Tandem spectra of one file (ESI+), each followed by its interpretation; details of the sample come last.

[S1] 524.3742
86.0961 3
104.1069 21 C5H14NO+
105.1095 1
124.9993 5 C2H6O4P+
184.0742 100
185.0763 5
258.1106 3
341.3047 5 C21H41O3+
342.3084 2
506.3628 4
507.3712 1
524.3740 23 precursor
-> lysophosphatidylcholine; LPC 18:0; C26H54NO7P; [M+H]+. Retention time: 458 s.

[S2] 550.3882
104.1069 28 C5H14NO+
125.0032 5
184.0736 100
185.0769 6
258.1119 6
367.3237 7
455.3421 9
532.3810 5 C28H55NO6P+ (loss of H2O)
550.3903 33 precursor
-> [M+H]+ of LPC 20:1, C28H56NO7P (rule-based lipid annotation). Retention time: 467 s.

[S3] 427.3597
93.0689 2
107.0861 2
133.0982 3
135.1199 2
145.1071 2
147.0781 2
147.1150 2
157.1006 2
161.0972 3
175.1082 1
241.1625 3
243.1391 1
251.1818 2
259.1685 8 C17H23O2+
260.1714 2
273.1864 2
287.2015 100 C19H27O2+
288.2049 21
289.2092 2
301.2538 10 C21H33O+
409.3463 2
427.3608 10 precursor
-> The ion is best explained as C29H47O2+. Retention time: 535 s.

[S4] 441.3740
95.0844 4 C7H11+
135.1159 9 C10H15+
137.1319 4 C10H17+
147.1166 4 C11H15+
149.0993 7
175.1526 4
189.1638 4 C14H21+
191.1784 8 C14H23+
203.1830 3
215.1811 7 C16H23+
221.1636 4
233.1884 6 C16H25O+
287.2379 18 C20H31O+
423.3651 4 C30H47O+ (loss of H2O)
424.3682 4
441.3750 100 precursor
-> Ion formula C30H49O2+; adduct and structure open. Likely class: Prenol lipids. Confidence 0.99. Retention time: 567 s.

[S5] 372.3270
79.0538 1
103.0532 8 C8H7+
104.0537 1
105.0306 3
115.0536 3 C9H7+
116.0604 1
117.0708 1
120.0822 2
130.0648 36 C9H8N+
131.0501 2 C9H7O+
131.0689 4
144.0801 2
148.0751 57 C9H10NO+
149.0778 5
158.0995 1
354.3166 2
372.3274 100 precursor
-> Ion C25H42NO+, likely [M+H]+ of C25H41NO; structure open. Confidence 0.82. Retention time: 574 s.
Structure candidates for C25H41NO [M+H]+, most likely first: N-hexadecyl-3-phenylprop-2-enamide, CCCCCCCCCCCCCCCCNC(=O)C=Cc1ccccc1 21%; CCCCCCCCCCCCCCCC[N+]([O-])=CC=Cc1ccccc1 (in silico) 15%; other 64%

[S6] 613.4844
95.0854 8 C7H11+
109.1007 10 C8H13+
121.0999 11 C9H13+
123.1167 7 C9H15+
133.1008 9 C10H13+
135.1169 12 C10H15+
145.1004 6 C11H13+
147.1164 10 C11H15+
149.1322 10 C11H17+
159.1165 9 C12H15+
161.1326 7 C12H17+
173.1326 8 C13H17+
259.2060 12 C18H27O+
261.2209 20 C18H29O+
333.2420 8 C21H33O3+
335.2584 42 C21H35O3+
336.2630 12
337.2740 13 C21H37O3+
521.4391 8 C36H57O2+ (loss of C3H8O3)
595.4752 17 C39H63O4+ (loss of H2O)
596.4781 8
613.4843 100 precursor
-> Ion C39H65O5+, likely [M+H]+ of C39H64O5; structure open. Likely class: Glycerolipids. Confidence 0.95. Retention time: 575 s.

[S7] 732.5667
262.2551 40 C18H32N+
263.2368 13 C18H31O+
272.2573 16 C16H34NO2+
278.2553 10
280.2610 36 C18H34NO+
298.2724 10 C18H36NO2+
534.4915 30 C34H64NO3+
536.5047 22 C34H66NO3+
552.5010 100 C34H66NO4+
553.5070 52
554.5161 11 C34H68NO4+
570.5128 60 C34H68NO5+
571.5201 25
589.4876 17 C37H65O5+
595.4730 33 C32H67O9+
617.4569 33 C34H65O9+
618.4570 18 C33H64NO9+
635.4584 10
715.4376 31
716.4341 13
729.0079 10
729.4919 13
-> Ion C40H78NO10+, likely [M+H]+ of C40H77NO10; structure open. Likely class: Sphingolipids. Confidence 0.91. Retention time: 580 s.

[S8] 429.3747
95.0853 4 C7H11+
107.0868 3 C8H11+
121.0990 3 C9H13+
133.1025 3 C10H13+
135.0794 5 C9H11O+
135.1159 5 C10H15+
147.1154 6 C11H15+
149.1324 6 C11H17+
157.1015 5 C12H13+
163.1128 3 C11H15O+
175.1123 10 C12H15O+
185.1336 3 C14H17+
201.1277 6 C14H17O+
215.1441 3 C15H19O+
229.1609 4 C16H21O+
247.1679 3 C16H23O2+
317.2833 17 C22H37O+
318.2872 5
393.3517 4 C29H45+ (loss of 2 H2O)
411.3652 17 C29H47O+ (loss of H2O)
412.3705 7
429.3742 100 precursor
-> Ion formula C29H49O2+; adduct and structure open. Likely class: Steroids and steroid derivatives. Confidence 0.95. Retention time: 583 s.
Structure candidates for C29H48O2 [M+H]+, most likely first: CCC(CCC(C)C1CCC2C3C(=O)C=C4CC(O)CCC4(C)C3CCC12C)C(C)C 9%; Stigmastane-3,6-dione, CCC(CCC(C)C1CCC2C3CC(=O)C4CC(=O)CCC4(C)C3CCC12C)C(C)C 9%; 1alpha-Hydroxyvitamin D5, C=C1C(=CC=C2CCCC3(C)C2CCC3C(C)CCC(CC)C(C)C)CC(O)CC1O 4%; other 78%

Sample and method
Source given for the study: food fermentation metagenome
MS platform: maXis
Preparation in this study: Standard ethanol extraction of foods; C18 reversed-phase UHPLC on Bruker maXis Impact QTOF, positive polarity data-dependent MS/MS.
Method: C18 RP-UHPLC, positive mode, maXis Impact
Extract: ethanol
Study: GFOP - Food - Plate6 chocolate tea egg
